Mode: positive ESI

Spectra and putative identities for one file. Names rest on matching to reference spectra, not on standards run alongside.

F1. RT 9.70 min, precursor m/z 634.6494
69.070 <0.102> [C5H9+]  83.086 <0.075> [C6H11+]  97.101 <0.061> [C7H13+]  268.300 <1.000> [C18H38N+]  286.310 <0.109> [C18H40NO+]  366.373 <0.045> [C24H48NO+]  616.638 <0.385> [C42H82NO+ (loss of H2O)]  634.649 <0.409> [C42H84NO2+ precursor]
What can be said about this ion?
The ion is C42H84NO2+. Confidence 1.00.

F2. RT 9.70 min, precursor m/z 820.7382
93.070 <0.057> [C7H9+]  95.085 <0.138> [C7H11+]  109.101 <0.060> [C8H13+]  521.456 <1.000> [C33H61O4+]  522.460 <0.060>  603.534 <0.394> [C39H71O4+]
Annotation?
Lipid: TG 48:2 (C51H94O6, [M+NH4]+).

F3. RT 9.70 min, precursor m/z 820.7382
93.070 <0.064> [C7H9+]  95.085 <0.161> [C7H11+]  109.101 <0.071> [C8H13+]  521.456 <1.000> [C33H61O4+]  522.460 <0.063>  603.534 <0.357> [C39H71O4+]
Annotation?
Lipid: TG 48:2 (C51H94O6, [M+NH4]+).

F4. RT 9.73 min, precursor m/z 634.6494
69.070 <0.028> [C5H9+]  83.085 <0.032> [C6H11+]  97.101 <0.030> [C7H13+]  268.300 <0.551> [C18H38N+]  269.304 <0.016>  286.311 <0.062> [C18H40NO+]  366.372 <0.025> [C24H48NO+]  616.639 <0.244> [C42H82NO+ (loss of H2O)]  617.640 <0.020>  634.649 <1.000> [C42H84NO2+ precursor]
What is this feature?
The ion is C42H84NO2+. Confidence 1.00.

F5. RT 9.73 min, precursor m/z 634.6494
69.070 <0.021> [C5H9+]  83.086 <0.023> [C6H11+]  97.101 <0.025> [C7H13+]  268.300 <0.466> [C18H38N+]  269.304 <0.015>  286.310 <0.064> [C18H40NO+]  366.373 <0.026> [C24H48NO+]  616.639 <0.256> [C42H82NO+ (loss of H2O)]  617.641 <0.025>  634.649 <1.000> [C42H84NO2+ precursor]
Best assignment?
The ion is C42H84NO2+. Confidence 1.00.

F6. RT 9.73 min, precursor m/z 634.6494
268.300 <0.435> [C18H38N+]  616.639 <0.222> [C42H82NO+ (loss of H2O)]  634.652 <1.000> [C42H84NO2+ precursor]
What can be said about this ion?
Likely formula C42H83NO2 ([M+H]+, ion C42H84NO2+). Confidence 0.97.
Possible structures for C42H83NO2 [M+H]+ (probability): CCCCCCCCC=CCCCCCCCCCCCCCC(=O)NCCCCCCCCCCCCCCCCCCO (in silico): 0.06 | N-[(2S,3R)-3-hydroxyoctadecan-2-yl]tetracos-15-enamide, CCCCCCCCC=CCCCCCCCCCCCCCC(=O)NC(C)C(O)CCCCCCCCCCCCCCC: 0.05 | CCCCCCCCC=CCCCCCCCCNC(=O)CCCCCCCCCCCCCCCCCCCCCCCO (in silico): 0.05 | not listed: 0.84

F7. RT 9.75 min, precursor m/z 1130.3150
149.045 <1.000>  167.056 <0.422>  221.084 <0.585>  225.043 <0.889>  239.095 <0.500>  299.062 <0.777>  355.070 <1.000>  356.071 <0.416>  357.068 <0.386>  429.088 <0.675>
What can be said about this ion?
Not annotated.

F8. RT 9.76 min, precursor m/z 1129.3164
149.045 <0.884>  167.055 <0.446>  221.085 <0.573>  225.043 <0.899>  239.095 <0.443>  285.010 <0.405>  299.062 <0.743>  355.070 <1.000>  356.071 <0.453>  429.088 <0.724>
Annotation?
No annotation.

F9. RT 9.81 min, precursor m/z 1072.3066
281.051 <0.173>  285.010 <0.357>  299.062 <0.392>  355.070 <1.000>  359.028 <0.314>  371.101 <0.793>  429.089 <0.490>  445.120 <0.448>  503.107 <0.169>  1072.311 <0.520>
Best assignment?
Not annotated.

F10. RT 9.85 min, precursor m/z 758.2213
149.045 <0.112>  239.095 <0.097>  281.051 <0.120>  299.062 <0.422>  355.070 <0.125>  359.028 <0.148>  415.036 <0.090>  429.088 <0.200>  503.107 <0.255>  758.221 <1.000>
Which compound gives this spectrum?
Unknown.

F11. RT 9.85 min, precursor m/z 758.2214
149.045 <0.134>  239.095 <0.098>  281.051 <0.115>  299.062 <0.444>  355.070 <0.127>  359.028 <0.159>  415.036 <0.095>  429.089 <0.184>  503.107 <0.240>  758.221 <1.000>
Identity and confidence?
Unknown.

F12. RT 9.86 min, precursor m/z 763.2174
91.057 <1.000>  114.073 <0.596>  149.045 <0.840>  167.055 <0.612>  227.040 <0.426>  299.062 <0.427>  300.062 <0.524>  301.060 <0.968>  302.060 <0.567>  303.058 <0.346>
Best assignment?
No confident match or formula.

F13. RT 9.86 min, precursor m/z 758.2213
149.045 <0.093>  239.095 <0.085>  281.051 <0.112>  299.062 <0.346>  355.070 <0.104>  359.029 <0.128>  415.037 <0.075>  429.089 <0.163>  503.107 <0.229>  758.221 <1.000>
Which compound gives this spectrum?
Unassigned.

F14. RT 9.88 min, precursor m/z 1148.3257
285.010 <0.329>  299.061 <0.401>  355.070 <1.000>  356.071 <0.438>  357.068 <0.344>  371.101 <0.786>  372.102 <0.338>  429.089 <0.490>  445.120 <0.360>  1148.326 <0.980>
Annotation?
No confident match or formula.

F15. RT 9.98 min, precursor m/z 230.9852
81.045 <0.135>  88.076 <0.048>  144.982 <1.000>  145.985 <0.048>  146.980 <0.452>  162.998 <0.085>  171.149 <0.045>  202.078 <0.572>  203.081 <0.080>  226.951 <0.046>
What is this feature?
Unknown.

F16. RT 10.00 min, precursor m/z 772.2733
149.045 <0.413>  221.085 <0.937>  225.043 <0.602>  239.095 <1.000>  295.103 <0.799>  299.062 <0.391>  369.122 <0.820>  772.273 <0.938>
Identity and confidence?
Not annotated.

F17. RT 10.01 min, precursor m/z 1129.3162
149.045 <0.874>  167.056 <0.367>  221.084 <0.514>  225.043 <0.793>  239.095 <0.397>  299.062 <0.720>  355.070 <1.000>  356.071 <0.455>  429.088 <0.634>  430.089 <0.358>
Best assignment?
No annotation.

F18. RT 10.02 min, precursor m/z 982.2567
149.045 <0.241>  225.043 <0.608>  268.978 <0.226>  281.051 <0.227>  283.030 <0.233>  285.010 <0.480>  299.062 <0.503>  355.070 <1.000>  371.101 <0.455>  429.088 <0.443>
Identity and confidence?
Unknown.

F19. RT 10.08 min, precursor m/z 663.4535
327.078 <0.047> [C18H16O4P+]  383.140 <0.178> [C22H24O4P+]  439.203 <0.339> [C26H32O4P+]  495.266 <0.366> [C30H40O4P+ (loss of C12H24)]  496.268 <0.024>  551.328 <0.311> [C34H48O4P+ (loss of C8H16)]  552.332 <0.021>  607.391 <0.528> [C38H56O4P+ (loss of C4H8)]  608.394 <0.039>  663.454 <1.000> [C42H64O4P+ precursor]
What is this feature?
Tris(2,4-di-tert-butylphenyl)phosphate, C42H63O4P, [M+H]+, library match (level 2). SMILES CC(C)(C)c1ccc(OP(=O)(Oc2ccc(C(C)(C)C)cc2C(C)(C)C)Oc2ccc(C(C)(C)C)cc2C(C)(C)C)c(C(C)(C)C)c1 A positional isomer or stereoisomer could give the same spectrum.

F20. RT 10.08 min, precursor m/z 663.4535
327.078 <0.062> [C18H16O4P+]  383.140 <0.205> [C22H24O4P+]  439.203 <0.349> [C26H32O4P+]  495.266 <0.379> [C30H40O4P+ (loss of C12H24)]  496.269 <0.026>  551.328 <0.382> [C34H48O4P+ (loss of C8H16)]  552.331 <0.025>  607.391 <0.580> [C38H56O4P+ (loss of C4H8)]  608.394 <0.048>  663.453 <1.000> [C42H64O4P+ precursor]
Annotation?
Tris(2,4-di-tert-butylphenyl)phosphate, C42H63O4P, [M+H]+, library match (level 2). SMILES c1(OP(=O)(Oc2ccc(C(C)(C)C)cc2C(C)(C)C)Oc2ccc(C(C)(C)C)cc2C(C)(C)C)ccc(C(C)(C)C)cc1C(C)(C)C

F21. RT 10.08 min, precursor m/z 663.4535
383.141 <0.176> [C22H24O4P+]  439.203 <0.285> [C26H32O4P+]  495.266 <0.281> [C30H40O4P+ (loss of C12H24)]  551.328 <0.309> [C34H48O4P+ (loss of C8H16)]  607.391 <0.490> [C38H56O4P+ (loss of C4H8)]  663.453 <1.000> [C42H64O4P+ precursor]
What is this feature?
[M+H]+, C42H63O4P, CC(C)(C)c1ccc(OP(=O)(Oc2ccc(C(C)(C)C)cc2C(C)(C)C)Oc2ccc(C(C)(C)C)cc2C(C)(C)C)c(C(C)(C)C)c1, Tris(2,4-di-tert-butylphenyl)phosphate [level 2]

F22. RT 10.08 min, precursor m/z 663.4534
327.078 <0.073> [C18H16O4P+]  383.141 <0.247> [C22H24O4P+]  439.203 <0.437> [C26H32O4P+]  495.266 <0.438> [C30H40O4P+ (loss of C12H24)]  551.328 <0.407> [C34H48O4P+ (loss of C8H16)]  607.391 <0.616> [C38H56O4P+ (loss of C4H8)]  608.394 <0.048>  663.453 <1.000> [C42H64O4P+ precursor]
Which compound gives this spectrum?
[M+H]+, C42H63O4P, CC(C)(C)c1ccc(OP(=O)(Oc2ccc(C(C)(C)C)cc2C(C)(C)C)Oc2ccc(C(C)(C)C)cc2C(C)(C)C)c(C(C)(C)C)c1, Tris(2,4-di-tert-butylphenyl)phosphate [level 2]

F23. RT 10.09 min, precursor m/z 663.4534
147.117 <0.062>  251.047 <0.154>  327.078 <1.000> [C18H16O4P+]  383.141 <0.418> [C22H24O4P+]  439.203 <0.181> [C26H32O4P+]  495.266 <0.201> [C30H40O4P+ (loss of C12H24)]  551.328 <0.494> [C34H48O4P+ (loss of C8H16)]  607.391 <0.547> [C38H56O4P+ (loss of C4H8)]  608.394 <0.049>  663.454 <0.199> [C42H64O4P+ precursor]
Identity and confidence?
Formula C42H63O4P, ion [M+H]+. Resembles Tris(2,4-di-tert-butylphenyl)phosphate (c1cc(OP(=O)(Oc2ccc(C(C)(C)C)cc2C(C)(C)C)Oc2ccc(C(C)(C)C)cc2C(C)(C)C)c(C(C)(C)C)cc1C(C)(C)C) but not peak for peak; possibly an isomer.

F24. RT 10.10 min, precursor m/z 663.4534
327.078 <0.048> [C18H16O4P+]  383.141 <0.176> [C22H24O4P+]  439.203 <0.340> [C26H32O4P+]  495.266 <0.377> [C30H40O4P+ (loss of C12H24)]  496.267 <0.022>  551.329 <0.339> [C34H48O4P+ (loss of C8H16)]  552.333 <0.022>  607.391 <0.562> [C38H56O4P+ (loss of C4H8)]  608.395 <0.041>  663.454 <1.000> [C42H64O4P+ precursor]
Which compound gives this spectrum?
[M+H]+ of Tris(2,4-di-tert-butylphenyl)phosphate (C42H63O4P); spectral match. CC(C)(C)c1ccc(OP(=O)(Oc2ccc(C(C)(C)C)cc2C(C)(C)C)Oc2ccc(C(C)(C)C)cc2C(C)(C)C)c(C(C)(C)C)c1

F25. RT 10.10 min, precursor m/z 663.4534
327.078 <0.073> [C18H16O4P+]  383.141 <0.244> [C22H24O4P+]  439.203 <0.415> [C26H32O4P+]  495.266 <0.424> [C30H40O4P+ (loss of C12H24)]  496.269 <0.027>  551.328 <0.412> [C34H48O4P+ (loss of C8H16)]  552.331 <0.031>  607.391 <0.637> [C38H56O4P+ (loss of C4H8)]  608.394 <0.052>  663.454 <1.000> [C42H64O4P+ precursor]
Best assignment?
Putatively Tris(2,4-di-tert-butylphenyl)phosphate (C42H63O4P, [M+H]+): CC(C)(C)c1ccc(OP(=O)(Oc2ccc(C(C)(C)C)cc2C(C)(C)C)Oc2ccc(C(C)(C)C)cc2C(C)(C)C)c(C(C)(C)C)c1

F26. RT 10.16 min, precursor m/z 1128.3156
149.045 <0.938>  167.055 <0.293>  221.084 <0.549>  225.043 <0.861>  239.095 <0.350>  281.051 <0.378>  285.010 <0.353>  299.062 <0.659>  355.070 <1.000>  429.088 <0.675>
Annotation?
No confident match or formula.

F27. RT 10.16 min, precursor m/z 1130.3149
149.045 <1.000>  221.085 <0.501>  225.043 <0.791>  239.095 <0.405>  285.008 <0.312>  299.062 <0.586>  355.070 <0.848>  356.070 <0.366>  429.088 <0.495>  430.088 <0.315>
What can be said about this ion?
No confident match or formula.

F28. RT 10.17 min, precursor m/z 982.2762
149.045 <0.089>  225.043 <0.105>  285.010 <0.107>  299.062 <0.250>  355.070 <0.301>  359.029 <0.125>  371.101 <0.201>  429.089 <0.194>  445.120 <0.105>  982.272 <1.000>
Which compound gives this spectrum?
Unknown.

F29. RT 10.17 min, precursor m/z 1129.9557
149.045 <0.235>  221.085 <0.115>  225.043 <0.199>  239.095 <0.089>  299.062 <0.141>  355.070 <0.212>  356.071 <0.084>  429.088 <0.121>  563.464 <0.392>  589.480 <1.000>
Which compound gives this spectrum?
No annotation.

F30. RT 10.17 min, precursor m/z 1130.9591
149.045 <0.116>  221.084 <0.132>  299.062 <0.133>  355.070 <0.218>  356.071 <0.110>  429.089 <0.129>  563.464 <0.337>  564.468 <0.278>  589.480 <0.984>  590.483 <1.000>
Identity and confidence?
No confident match or formula.

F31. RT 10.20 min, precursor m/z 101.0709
59.060 <1.000> [C2H7N2+ (loss of C2H2O)]  60.044 <0.156> [C2H6NO+ (loss of C2H3N)]  101.071 <0.618> [C4H9N2O+ precursor]
What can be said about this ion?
Likely formula C4H8N2O ([M+H]+, ion C4H9N2O+). Class: Carboxylic acids and derivatives. Confidence 0.98.
Possible structures for C4H8N2O [M+H]+ (probability): N-(methyliminomethyl)acetamide, CN=CNC(C)=O: 0.08 | N-(1-aminoethylidene)acetamide, CC(=O)N=C(C)N: 0.06 | not listed: 0.86

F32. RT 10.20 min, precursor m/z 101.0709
59.060 <1.000> [C2H7N2+ (loss of C2H2O)]  60.044 <0.151> [C2H6NO+ (loss of C2H3N)]  101.071 <0.645> [C4H9N2O+ precursor]
Identity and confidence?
Likely formula C4H8N2O ([M+H]+, ion C4H9N2O+). Class: Carboxylic acids and derivatives. Confidence 0.98.
Possible structures for C4H8N2O [M+H]+ (probability): N-(methyliminomethyl)acetamide, CN=CNC(C)=O: 0.08 | N-(1-aminoethylidene)acetamide, CC(=O)N=C(C)N: 0.06 | not listed: 0.86

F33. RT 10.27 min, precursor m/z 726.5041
86.096 <0.075> [C5H12N+]  95.086 <0.020> [C7H11+]  109.101 <0.015> [C8H13+]  146.982 <0.162> [C2H5NaO4P+]  521.456 <0.026> [C33H61O4+]  543.438 <0.097> [C33H60NaO4+ (loss of C5H14NO4P)]  667.431 <0.201> [C35H65NaO8P+ (loss of C3H9N)]  668.434 <0.014>  726.504 <1.000> [C38H74NNaO8P+ precursor]
Which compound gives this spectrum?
[M+Na]+ of PC 30:1, C38H74NO8P. Confidence 0.95.

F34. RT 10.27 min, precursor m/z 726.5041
86.096 <0.088> [C5H12N+]  146.982 <0.172> [C2H5NaO4P+]  521.455 <0.035>  543.438 <0.117> [C33H60NaO4+ (loss of C5H14NO4P)]  667.431 <0.232> [C35H65NaO8P+ (loss of C3H9N)]  726.504 <1.000> [C38H74NNaO8P+ precursor]
Annotation?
[M+Na]+ of PC 30:1, C38H74NO8P. Confidence 0.96.

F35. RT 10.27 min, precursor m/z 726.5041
86.096 <0.083> [C5H12N+]  146.982 <0.167> [C2H5NaO4P+]  521.456 <0.036> [C33H61O4+]  543.438 <0.106> [C33H60NaO4+ (loss of C5H14NO4P)]  667.431 <0.216> [C35H65NaO8P+ (loss of C3H9N)]  726.504 <1.000> [C38H74NNaO8P+ precursor]
What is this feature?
[M+Na]+ of PC 30:1, C38H74NO8P. Confidence 0.96.

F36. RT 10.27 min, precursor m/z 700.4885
86.096 <0.088> [C5H12N+]  146.982 <0.185> [C2H5NaO4P+]  495.440 <0.039> [C31H59O4+]  517.423 <0.097> [C31H58NaO4+ (loss of C5H14NO4P)]  641.415 <0.235> [C33H63NaO8P+ (loss of C3H9N)]  700.489 <1.000> [C36H72NNaO8P+ precursor]
Identity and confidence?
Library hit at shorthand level: PC 28:0 | C36H72NO8P | [M+Na]+.

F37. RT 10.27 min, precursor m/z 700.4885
86.096 <0.081> [C5H12N+]  146.982 <0.183> [C2H5NaO4P+]  517.423 <0.092> [C31H58NaO4+ (loss of C5H14NO4P)]  641.415 <0.224> [C33H63NaO8P+ (loss of C3H9N)]  700.488 <1.000> [C36H72NNaO8P+ precursor]
What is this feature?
Likely formula C36H72NO8P ([M+Na]+, ion C36H72NNaO8P+). Confidence 0.98.

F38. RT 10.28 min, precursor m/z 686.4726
120.966 <0.740>  164.008 <1.000> [C2H8NNaO4P+]  545.453 <0.410> [C33H62NaO4+ (loss of C2H8NO4P)]  643.430 <0.693> [C33H65NaO8P+ (loss of C2H5N)]
Best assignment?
Likely formula C35H70NO8P ([M+Na]+, ion C35H70NNaO8P+). Confidence 0.99.
